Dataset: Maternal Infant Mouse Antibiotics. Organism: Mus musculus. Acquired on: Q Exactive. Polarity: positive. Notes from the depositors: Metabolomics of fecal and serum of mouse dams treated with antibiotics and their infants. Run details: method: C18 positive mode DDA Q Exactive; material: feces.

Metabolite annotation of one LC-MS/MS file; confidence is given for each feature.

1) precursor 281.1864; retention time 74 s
86.0966 (100, C5H12N+), 281.1864 (85, precursor), 137.0599 (33, C8H9O2+), 162.0552 (25), 264.1597 (18, C15H22NO3+ (NH3 lost)), 103.1232 (11, C5H15N2+), 236.0556 (11), 264.0506 (10), 69.0703 (6, C5H9+), 179.0705 (6, C10H11O3+), 87.0999 (5), 246.0802 (4), 163.1233 (4), 123.0441 (4), 264.0897 (3), 72.0812 (3)
Likely formula C15H24N2O3 ([M+H]+, ion C15H25N2O3+). Estimated probability 0.97.
Chance of each structure for C15H24N2O3 [M+H]+: COc1cc(CCC(=O)NCCCCCN)ccc1O (in silico) (0.19); none of these (0.81)

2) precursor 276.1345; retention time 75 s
120.0810 (100, C8H10N+), 259.1081 (68, C14H15N2O3+ (NH3 lost)), 231.1133 (56, C13H15N2O2+ (CH3NO lost)), 84.0446 (20, C4H6NO+), 186.0916 (10, C12H12NO+ (C2H6N2O2 lost)), 260.1117 (10), 121.0842 (10), 232.1167 (9), 245.0923 (9, C13H13N2O3+ (CH5N lost)), 159.0919 (8, C10H11N2+), 144.0811 (6, C10H10N+), 276.1351 (6, precursor), 223.1331 (5), 188.0706 (4, C11H10NO2+ (C3H8N2O lost)), 146.0602 (4, C9H8NO+), 130.0654 (4), 199.0868 (3)
Composition C14H18N3O3+; not identified further. Likely class: Carboxylic acids and derivatives. Estimated probability 1.00.
Chance of each structure for C14H17N3O3 [M+H]+: Cyclo(S-Phe-S-Gln), NC(=O)CCC1NC(=O)C(Cc2ccccc2)NC1=O (0.30); none of these (0.70)

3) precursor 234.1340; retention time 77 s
90.0551 (100, C3H8NO2+), 198.1126 (28, C10H16NO3+ (2 H2O lost)), 234.1339 (27, precursor), 216.1235 (26, C10H18NO4+ (H2O lost)), 147.0443 (20), 217.1075 (15, C10H17O5+ (NH3 lost)), 181.0861 (14, C10H13O3+ (2 H2O + NH3 lost)), 109.0649 (14, C7H9O+), 138.0915 (13, C8H12NO+ (C2H8O4 lost)), 116.0344 (11, C4H6NO3+), 199.0966 (9, C10H15O4+ (H2O + NH3 lost)), 72.0811 (9, C4H10N+), 72.0448 (8, C3H6NO+), 173.0811 (8, C8H13O4+ (C2H7NO lost)), 81.0702 (7, C6H9+), 98.0237 (6, C4H4NO2+), 83.0858 (6, C6H11+), 135.0806 (6, C9H11O+ (CH9NO4 lost)), 86.0968 (5, C5H12N+), 84.0810 (5, C5H10N+), 155.0704 (5, C8H11O3+ (C2H9NO2 lost)), 218.1180 (5)
Likely formula C10H19NO5 ([M+H]+, ion C10H20NO5+). Estimated probability 0.71.
Chance of each structure for C10H19NO5 [M+H]+: CC(O)C(C)(C)C(O)C(=O)NCCC(=O)O (0.26); none of these (0.74)

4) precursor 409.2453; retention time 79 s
70.0655 (100, C4H8N+), 215.1395 (70, C10H19N2O3+), 98.0602 (57, C5H8NO+), 126.0552 (54, C6H8NO2+), 312.1921 (50, C15H26N3O4+ (C5H7NO lost)), 409.2453 (27, precursor), 195.1130 (17, C10H15N2O2+), 133.0610 (15, C4H9N2O3+), 167.1182 (9, C9H15N2O+), 216.1430 (8), 72.0812 (7, C4H10N+), 86.0966 (7, C5H12N+), 313.1960 (7), 129.0660 (6, C5H9N2O2+), 244.0924 (5, C9H14N3O5+), 84.0446 (5, C4H6NO+), 326.1961 (4, C17H28NO5+ (C3H5N3 lost)), 327.1653 (4), 84.0809 (4, C5H10N+), 315.8450 (4), 331.0085 (4), 70.0290 (4)
Likely formula C20H32N4O5 ([M+H]+, ion C20H33N4O5+). Likely class: Polypeptides. Estimated probability 0.98.
Chance of each structure for C20H32N4O5 [M+H]+: CC(C)C(NC(=O)C1CCCN1C(=O)C1CCCN1C(=O)C1CCCN1)C(=O)O (in silico) (0.22); none of these (0.78)

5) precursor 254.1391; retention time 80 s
90.0915 (100, C4H12NO+), 123.0442 (62, C7H7O2+), 254.1389 (49, precursor), 72.0811 (38, C4H10N+), 236.1283 (30, C13H18NO3+ (H2O lost)), 149.0600 (22, C9H9O2+), 73.0652 (20, C4H9O+), 130.0653 (19, C9H8N+), 165.0548 (13, C9H9O3+ (C4H11NO lost)), 70.0655 (12, C4H8N+), 172.0394 (11), 137.0598 (11, C8H9O2+), 55.0548 (11, C4H7+), 175.0868 (9), 142.0690 (9), 136.0760 (8, C8H10NO+), 105.0337 (7, C7H5O+), 121.0648 (6, C8H9O+), 140.0711 (5, C7H10NO2+), 107.0493 (5, C7H7O+), 91.0947 (5), 163.0758 (5, C10H11O2+ (C3H9NO2 lost))
Likely formula C13H19NO4 ([M+H]+, ion C13H20NO4+). Likely class: Phenols. Estimated probability 0.94.

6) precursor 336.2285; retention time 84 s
206.1179 (100, C12H16NO2+), 336.2288 (70, precursor), 207.1209 (14), 193.0972 (13, C10H13N2O2+), 136.0760 (11, C8H10NO+), 107.0492 (11, C7H7O+), 149.0600 (7, C9H9O2+), 130.0655 (7, C9H8N+), 146.0603 (6, C9H8NO+), 114.0915 (6, C6H12NO+), 120.0809 (4), 319.2019 (4), 70.0655 (3), 288.8834 (3), 123.0792 (3), 110.0599 (3), 145.0608 (3)
Likely formula C18H29N3O3 ([M+H]+, ion C18H30N3O3+). Estimated probability 0.83.
Chance of each structure for C18H29N3O3 [M+H]+: CC(=O)NCCCCNCCCNC(=O)CCc1ccc(O)cc1 (in silico) (0.18); CC(=O)NCCCNCCCCNC(=O)CCc1ccc(O)cc1 (in silico) (0.03); none of these (0.79)

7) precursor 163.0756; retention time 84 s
105.0337 (100, C7H5O+ (C3H6O lost)), 163.0756 (28, precursor), 145.0844 (23), 106.0371 (6), 116.0707 (6), 84.9599 (4), 137.0600 (3)
Composition C10H11O2+; not identified further. Estimated probability 1.00.
Chance of each structure: Benzoylacetone, CC(=O)CC(=O)c1ccccc1 as [M+H]+ (0.15); Allyl benzoate, C=CCOC(=O)c1ccccc1 as [M+H]+ (0.13); 3-hydroxypropyl benzoate, O=C(OCCCO)c1ccccc1 as [M+H-H2O]+ (0.05); none of these (0.67)

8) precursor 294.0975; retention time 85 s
162.0553 (100, C9H8NO2+), 69.0339 (60, C4H5O+), 86.0967 (43), 276.0874 (32, C14H14NO5+ (H2O lost)), 227.0297 (27), 120.0810 (16, C8H10N+), 166.0867 (14, C9H12NO2+), 136.0759 (14, C8H10NO+), 163.0586 (10), 190.0503 (9, C10H8NO3+), 159.0653 (8, C7H11O4+), 261.0977 (7), 236.9847 (7), 86.0603 (7, C4H8NO+), 120.0449 (6, C7H6NO+), 84.0811 (6, C5H10N+), 249.0115 (5), 70.0655 (5, C4H8N+), 182.0815 (5, C9H12NO3+), 254.9953 (5), 165.0550 (4, C9H9O3+), 191.0532 (4)
Likely formula C14H15NO6 ([M+H]+, ion C14H16NO6+). Estimated probability 0.72.
